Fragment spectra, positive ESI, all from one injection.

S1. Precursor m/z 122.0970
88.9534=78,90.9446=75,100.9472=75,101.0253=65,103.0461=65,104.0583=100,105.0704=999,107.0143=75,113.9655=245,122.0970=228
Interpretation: Ion formula C8H12N+; adduct and structure open. Class: Benzene and substituted derivatives. Elutes at 627 s.

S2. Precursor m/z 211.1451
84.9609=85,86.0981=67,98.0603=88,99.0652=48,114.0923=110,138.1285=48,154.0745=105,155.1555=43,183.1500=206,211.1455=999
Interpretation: Assigned ions: 183.1500 C10H19N2O+, 138.1285 C9H16N+, 114.0923 C6H12NO+, 98.0603 C5H8NO+. Cyclo(proline-leucine), CC(C)CC1NC(=O)C2CCCN2C1=O or a close isomer (C11H18N2O2, [M+H]+). Class: Carboxylic acids and derivatives. Elutes at 146 s.
Ranked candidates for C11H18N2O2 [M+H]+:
  Cyclo(proline-leucine), CC(C)CC1NC(=O)C2CCCN2C1=O, p=0.44
  CCCCC1NC(=O)C2CCCN2C1=O, p=0.06
  not listed, p=0.50

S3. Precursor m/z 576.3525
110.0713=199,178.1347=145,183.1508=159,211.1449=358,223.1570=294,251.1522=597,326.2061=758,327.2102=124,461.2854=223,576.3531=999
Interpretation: Likely formula C28H45N7O6 ([M+H]+, ion C28H46N7O6+). Class: Polypeptides. Elutes at 153 s.
Ranked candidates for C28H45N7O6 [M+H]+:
  CC(C)CC(NC(=O)C1CCCN1C(=O)C(CC(C)C)NC(=O)C(N)Cc1cnc[nH]1)C(=O)N1CCCC1C(=O)O, p=0.13
  CCC(C)C(NC(=O)C1CCCN1C(=O)C(NC(=O)C(N)Cc1cnc[nH]1)C(C)CC)C(=O)N1CCCC1C(=O)O (in silico), p=0.04
  CCC(C)C(NC(=O)C(N)Cc1cnc[nH]1)C(=O)N1CCCC1C(=O)NC(CC(C)C)C(=O)N1CCCC1C(=O)O (in silico), p=0.03
  not listed, p=0.80

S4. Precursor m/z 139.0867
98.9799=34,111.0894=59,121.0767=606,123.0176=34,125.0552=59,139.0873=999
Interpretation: Likely formula C7H10N2O ([M+H]+, ion C7H11N2O+). Elutes at 166 s.
Ranked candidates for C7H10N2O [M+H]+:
  2-(4,5-dihydro-1H-imidazol-2-yl)but-3-enal, C=CC(C=O)C1=NCCN1, p=0.18
  (5-cyclopropyl-1H-imidazol-2-yl)methanol, OCc1ncc(C2CC2)[nH]1, p=0.05
  not listed, p=0.77

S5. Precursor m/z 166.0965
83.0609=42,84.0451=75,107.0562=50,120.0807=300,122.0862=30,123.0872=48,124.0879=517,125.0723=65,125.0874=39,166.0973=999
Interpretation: Likely formula C8H11N3O ([M+H]+, ion C8H12N3O+). Elutes at 531 s.
Ranked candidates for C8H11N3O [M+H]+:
  N-(2,5-dimethylpyrimidin-4-yl)acetamide, CC(=O)Nc1nc(C)ncc1C (in silico), p=0.08
  N-(4,6-dimethylpyrimidin-2-yl)acetamide, CC(=O)Nc1nc(C)cc(C)n1, p=0.03
  not listed, p=0.89

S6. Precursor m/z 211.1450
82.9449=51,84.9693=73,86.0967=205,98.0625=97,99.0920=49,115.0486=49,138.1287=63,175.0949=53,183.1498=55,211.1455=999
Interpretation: Ion formula C11H19N2O2+; adduct and structure open. Elutes at 216 s.
Ranked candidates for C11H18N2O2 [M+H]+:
  Cyclo(proline-leucine), CC(C)CC1NC(=O)C2CCCN2C1=O, p=0.15
  CCCCC1NC(=O)C2CCCN2C1=O, p=0.08
  not listed, p=0.77

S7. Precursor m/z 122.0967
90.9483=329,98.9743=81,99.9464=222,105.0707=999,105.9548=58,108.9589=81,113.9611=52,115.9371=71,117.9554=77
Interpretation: Ion formula C8H12N+; adduct and structure open. Class: Benzene and substituted derivatives. Elutes at 626 s.

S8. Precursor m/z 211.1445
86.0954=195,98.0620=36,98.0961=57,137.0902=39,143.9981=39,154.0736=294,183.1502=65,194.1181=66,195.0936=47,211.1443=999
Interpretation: Ion formula C11H19N2O2+; adduct and structure open. Elutes at 69 s.
Ranked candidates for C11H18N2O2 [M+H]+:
  Cyclo(proline-leucine), CC(C)CC1NC(=O)C2CCCN2C1=O, p=0.11
  CCC(C)C1NC(=O)CCC2COC1=N2, p=0.04
  CCCCC1NC(=O)C2CCCN2C1=O, p=0.04
  not listed, p=0.81

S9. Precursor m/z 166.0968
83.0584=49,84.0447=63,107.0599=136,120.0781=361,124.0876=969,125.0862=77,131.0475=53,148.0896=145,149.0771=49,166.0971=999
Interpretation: Main product ions: 124.0876 C6H10N3+, 107.0599 C6H7N2+, 84.0447 C4H6NO+. Likely formula C8H11N3O ([M+H]+, ion C8H12N3O+). Elutes at 597 s.
Ranked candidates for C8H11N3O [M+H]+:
  N-(2,4-diaminophenyl)acetamide, CC(=O)Nc1ccc(N)cc1N, p=0.11
  not listed, p=0.89

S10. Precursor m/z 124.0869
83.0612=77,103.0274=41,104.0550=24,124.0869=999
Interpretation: Ion formula C6H10N3+; adduct and structure open. Elutes at 312 s.

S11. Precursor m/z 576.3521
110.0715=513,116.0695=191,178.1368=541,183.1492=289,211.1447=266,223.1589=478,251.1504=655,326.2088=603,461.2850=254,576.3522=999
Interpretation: Main product ions: 461.2850 C23H37N6O4+, 211.1447 C11H19N2O2+, 183.1492 C10H19N2O+, 110.0715 C5H8N3+. Likely formula C28H45N7O6 ([M+H]+, ion C28H46N7O6+). Class: Polypeptides. Elutes at 151 s.
Ranked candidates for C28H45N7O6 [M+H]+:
  CC(C)CC(NC(=O)C1CCCN1C(=O)C(CC(C)C)NC(=O)C(N)Cc1cnc[nH]1)C(=O)N1CCCC1C(=O)O, p=0.13
  CCC(C)C(NC(=O)C1CCCN1C(=O)C(NC(=O)C(N)Cc1cnc[nH]1)C(C)CC)C(=O)N1CCCC1C(=O)O (in silico), p=0.04
  CCC(C)C(NC(=O)C(N)Cc1cnc[nH]1)C(=O)N1CCCC1C(=O)NC(CC(C)C)C(=O)N1CCCC1C(=O)O (in silico), p=0.03
  not listed, p=0.80

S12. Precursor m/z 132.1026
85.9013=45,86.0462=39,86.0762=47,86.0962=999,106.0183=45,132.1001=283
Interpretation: Likely formula C6H13NO2 ([M+H]+, ion C6H14NO2+). Class: Carboxylic acids and derivatives. Elutes at 465 s.
Ranked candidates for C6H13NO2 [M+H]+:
  Isoleucine, CCC(C)C(N)C(=O)O, p=0.26
  Leucine, CC(C)CC(N)C(=O)O, p=0.05
  not listed, p=0.69

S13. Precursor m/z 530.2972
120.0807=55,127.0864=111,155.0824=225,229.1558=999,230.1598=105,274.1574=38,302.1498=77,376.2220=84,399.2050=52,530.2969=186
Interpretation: Likely formula C27H39N5O6 ([M+H]+, ion C27H40N5O6+). Class: Polypeptides. Elutes at 163 s.
Ranked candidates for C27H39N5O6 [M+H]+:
  CCC(C)C(NC(=O)C1CCCN1C(=O)C(Cc1ccccc1)NC(=O)C1CCCN1C(=O)CN)C(=O)O, p=0.49
  CC(C)CC(NC(=O)C1CCCN1C(=O)C(Cc1ccccc1)NC(=O)C1CCCN1C(=O)CN)C(=O)O, p=0.21
  not listed, p=0.30

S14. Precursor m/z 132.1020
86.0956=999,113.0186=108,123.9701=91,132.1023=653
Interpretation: Likely formula C6H13NO2 ([M+H]+, ion C6H14NO2+). Class: Carboxylic acids and derivatives. Elutes at 595 s.
Ranked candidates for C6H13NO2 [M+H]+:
  Isoleucine, CCC(C)C(N)C(=O)O, p=0.26
  Leucine, CC(C)CC(N)C(=O)O, p=0.04
  not listed, p=0.70

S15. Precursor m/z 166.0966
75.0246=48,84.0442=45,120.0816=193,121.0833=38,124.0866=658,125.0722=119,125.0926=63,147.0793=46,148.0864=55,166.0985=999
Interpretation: Peaks explained: 148.0864 C8H10N3+, 124.0866 C6H10N3+. Likely formula C8H11N3O ([M+H]+, ion C8H12N3O+). Class: Organonitrogen compounds. Elutes at 467 s.
Ranked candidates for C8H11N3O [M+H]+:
  N-(4,6-dimethylpyrimidin-2-yl)acetamide, CC(=O)Nc1nc(C)cc(C)n1, p=0.05
  N-(2,5-dimethylpyrimidin-4-yl)acetamide, CC(=O)Nc1nc(C)ncc1C (in silico), p=0.05
  not listed, p=0.90

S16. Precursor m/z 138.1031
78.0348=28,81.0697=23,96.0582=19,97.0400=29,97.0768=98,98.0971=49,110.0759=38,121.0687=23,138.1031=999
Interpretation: Main product ions: 98.0971 C6H12N+, 97.0768 C5H9N2+, 81.0697 C6H9+, 78.0348 C5H4N+. Ion formula C7H12N3+; adduct and structure open. Elutes at 602 s.

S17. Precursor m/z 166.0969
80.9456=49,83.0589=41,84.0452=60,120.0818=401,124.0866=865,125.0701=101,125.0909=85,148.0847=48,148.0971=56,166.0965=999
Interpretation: Assigned ions: 125.0701 C6H9N2O+, 124.0866 C6H10N3+, 84.0452 C4H6NO+. Likely formula C8H11N3O ([M+H]+, ion C8H12N3O+). Elutes at 466 s.
Ranked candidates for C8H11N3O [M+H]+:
  N-(2,5-dimethylpyrimidin-4-yl)acetamide, CC(=O)Nc1nc(C)ncc1C (in silico), p=0.08
  N-(4,6-dimethylpyrimidin-2-yl)acetamide, CC(=O)Nc1nc(C)cc(C)n1, p=0.03
  not listed, p=0.89

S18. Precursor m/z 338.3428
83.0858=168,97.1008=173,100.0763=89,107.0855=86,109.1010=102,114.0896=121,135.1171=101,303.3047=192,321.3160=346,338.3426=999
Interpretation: Likely formula C22H43NO ([M+H]+, ion C22H44NO+). Class: Fatty Acyls. Elutes at 477 s.

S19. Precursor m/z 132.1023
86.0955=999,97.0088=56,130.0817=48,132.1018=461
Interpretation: Likely formula C6H13NO2 ([M+H]+, ion C6H14NO2+). Class: Carboxylic acids and derivatives. Elutes at 562 s.
Ranked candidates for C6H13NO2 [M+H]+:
  Isoleucine, CCC(C)C(N)C(=O)O, p=0.26
  Leucine, CC(C)CC(N)C(=O)O, p=0.05
  not listed, p=0.69

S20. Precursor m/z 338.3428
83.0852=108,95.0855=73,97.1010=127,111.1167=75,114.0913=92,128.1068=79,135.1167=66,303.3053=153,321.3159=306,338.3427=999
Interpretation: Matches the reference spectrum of FA 22:1 amide: C22H43NO, ion [M+H]+. Compound class: fatty acid amide. Elutes at 476 s.

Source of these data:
MS platform: maXis 4G
Run type: blank
Method: direct injection, maXis 4G
Study: AMG Bloom Attack untreated supernatant
